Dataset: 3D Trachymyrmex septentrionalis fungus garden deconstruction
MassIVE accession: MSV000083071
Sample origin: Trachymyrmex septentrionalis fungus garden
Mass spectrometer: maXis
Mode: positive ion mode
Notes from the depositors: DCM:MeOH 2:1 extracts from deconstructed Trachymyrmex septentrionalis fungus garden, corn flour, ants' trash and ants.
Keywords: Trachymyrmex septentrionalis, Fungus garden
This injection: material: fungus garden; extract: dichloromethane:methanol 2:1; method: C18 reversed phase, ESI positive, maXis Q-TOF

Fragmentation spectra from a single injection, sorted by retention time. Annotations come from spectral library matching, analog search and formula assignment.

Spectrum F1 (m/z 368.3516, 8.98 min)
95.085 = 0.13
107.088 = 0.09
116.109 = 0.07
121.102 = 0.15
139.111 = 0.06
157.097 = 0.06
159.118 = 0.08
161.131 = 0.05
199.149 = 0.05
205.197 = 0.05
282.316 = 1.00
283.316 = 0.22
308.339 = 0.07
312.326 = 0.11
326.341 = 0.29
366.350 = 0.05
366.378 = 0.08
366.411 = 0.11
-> Composition C23H46NO2+; not identified further.
Assigned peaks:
  95.085 C7H11+
  121.102 C9H13+
  159.118 C12H15+
  282.316 C19H40N+ loss of C4H6O2
  312.326 C20H42NO+ loss of C3H4O
  326.341 C21H44NO+ loss of C2H2O

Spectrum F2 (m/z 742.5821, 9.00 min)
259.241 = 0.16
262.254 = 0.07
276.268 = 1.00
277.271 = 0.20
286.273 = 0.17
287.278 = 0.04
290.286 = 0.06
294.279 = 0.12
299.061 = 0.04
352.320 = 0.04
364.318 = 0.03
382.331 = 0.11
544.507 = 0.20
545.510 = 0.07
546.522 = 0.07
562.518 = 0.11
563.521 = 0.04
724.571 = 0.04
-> [M+H]+ of HexCer 36:2;O3, C42H79NO9.
Assigned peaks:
  259.241 C19H31+
  262.254 C18H32N+
  276.268 C19H34N+
  286.273 C17H36NO2+
  290.286 C20H36N+
  294.279 C19H36NO+
  352.320 C22H42NO2+
  382.331 C23H44NO3+
  562.518 C36H68NO3+
  724.571 C42H78NO8+ loss of H2O

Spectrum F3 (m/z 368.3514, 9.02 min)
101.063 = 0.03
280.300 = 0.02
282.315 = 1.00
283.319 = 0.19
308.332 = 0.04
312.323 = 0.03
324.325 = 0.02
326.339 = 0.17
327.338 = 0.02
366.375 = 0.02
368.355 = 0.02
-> Composition C23H46NO2+; not identified further.
Assigned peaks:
  282.315 C19H40N+ loss of C4H6O2
  308.332 C21H42N+ loss of C2H4O2
  368.355 precursor

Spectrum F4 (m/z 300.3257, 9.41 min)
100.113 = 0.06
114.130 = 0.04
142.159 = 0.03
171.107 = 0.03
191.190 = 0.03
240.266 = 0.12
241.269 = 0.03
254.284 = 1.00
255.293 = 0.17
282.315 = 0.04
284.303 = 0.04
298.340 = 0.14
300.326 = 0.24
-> Composition C19H42NO+; not identified further.
Assigned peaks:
  100.113 C6H14N+
  254.284 C17H36N+ loss of C2H6O
  282.315 C19H40N+ loss of H2O
  300.326 precursor

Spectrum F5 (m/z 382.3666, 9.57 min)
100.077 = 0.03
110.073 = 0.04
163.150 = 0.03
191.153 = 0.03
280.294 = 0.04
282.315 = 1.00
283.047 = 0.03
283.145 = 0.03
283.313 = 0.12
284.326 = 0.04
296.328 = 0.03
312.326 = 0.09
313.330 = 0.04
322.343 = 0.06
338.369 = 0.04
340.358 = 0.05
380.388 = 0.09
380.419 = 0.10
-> Composition C24H48NO2+; not identified further.
Assigned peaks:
  282.315 C19H40N+
  312.326 C20H42NO+ loss of C4H6O
  340.358 C22H46NO+ loss of C2H2O

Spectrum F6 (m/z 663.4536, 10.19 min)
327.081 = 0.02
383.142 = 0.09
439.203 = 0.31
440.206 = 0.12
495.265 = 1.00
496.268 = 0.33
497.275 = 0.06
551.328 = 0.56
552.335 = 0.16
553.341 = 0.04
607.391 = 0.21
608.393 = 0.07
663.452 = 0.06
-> Tris(2,4-di-tert-butylphenyl)phosphate, C42H63O4P, [M+H]+, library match (level 2). SMILES CC(C)(C)c1ccc(OP(=O)(Oc2ccc(C(C)(C)C)cc2C(C)(C)C)Oc2ccc(C(C)(C)C)cc2C(C)(C)C)c(C(C)(C)C)c1.
Assigned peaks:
  383.142 C22H24O4P+
  439.203 C26H32O4P+
  495.265 C30H40O4P+
  551.328 C34H48O4P+
  552.335 C34H49O4P+•
  607.391 C38H56O4P+ loss of C4H8
  663.452 precursor

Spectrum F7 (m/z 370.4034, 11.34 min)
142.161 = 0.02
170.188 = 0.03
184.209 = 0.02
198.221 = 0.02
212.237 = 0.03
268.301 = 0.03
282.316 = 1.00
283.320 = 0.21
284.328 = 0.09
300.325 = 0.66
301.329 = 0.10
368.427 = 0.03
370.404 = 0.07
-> Composition C24H52NO+; not identified further.
Assigned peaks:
  282.316 C19H40N+ loss of C5H12O
  300.325 C19H42NO+ loss of C5H10
  370.404 precursor

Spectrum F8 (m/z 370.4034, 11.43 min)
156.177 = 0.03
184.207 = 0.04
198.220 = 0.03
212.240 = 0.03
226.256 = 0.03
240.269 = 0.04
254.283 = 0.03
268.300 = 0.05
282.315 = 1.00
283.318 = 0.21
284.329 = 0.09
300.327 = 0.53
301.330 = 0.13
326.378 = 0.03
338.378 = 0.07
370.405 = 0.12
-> Composition C24H52NO+; not identified further. Class: Organonitrogen compounds.
Assigned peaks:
  268.300 C18H38N+
  282.315 C19H40N+ loss of C5H12O
  300.327 C19H42NO+ loss of C5H10
  338.378 C23H48N+ loss of CH4O
  370.405 precursor

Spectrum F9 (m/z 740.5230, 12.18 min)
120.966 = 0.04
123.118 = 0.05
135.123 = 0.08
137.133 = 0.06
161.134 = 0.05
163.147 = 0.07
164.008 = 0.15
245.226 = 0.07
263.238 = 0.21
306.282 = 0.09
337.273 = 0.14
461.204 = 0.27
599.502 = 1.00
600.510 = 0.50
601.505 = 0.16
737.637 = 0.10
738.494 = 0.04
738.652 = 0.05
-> phosphatidylethanolamine; PE 36:4; C41H74NO8P; [M+H]+. Only the total of carbons and double bonds is known.
Assigned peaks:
  123.118 C9H15+
  137.133 C10H17+
  161.134 C12H17+
  245.226 C18H29+
  263.238 C18H31O+
  337.273 C21H37O3+
  599.502 C39H67O4+
  600.510 C35H71NO4P+

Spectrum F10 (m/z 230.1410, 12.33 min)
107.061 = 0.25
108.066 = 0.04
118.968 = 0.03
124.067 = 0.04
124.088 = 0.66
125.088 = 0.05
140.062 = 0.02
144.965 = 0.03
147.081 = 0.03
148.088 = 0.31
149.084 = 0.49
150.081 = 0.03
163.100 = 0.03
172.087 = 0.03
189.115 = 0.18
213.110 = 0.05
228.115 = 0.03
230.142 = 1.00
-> Composition C12H16N5+; not identified further. Class: Diazines.
Assigned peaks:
  107.061 C6H7N2+
  124.088 C6H10N3+
  148.088 C8H10N3+ loss of C4H6N2
  149.084 C7H9N4+ loss of C5H7N
  172.087 C10H10N3+ loss of C2H6N2
  189.115 C10H13N4+ loss of C2H3N
  230.142 precursor
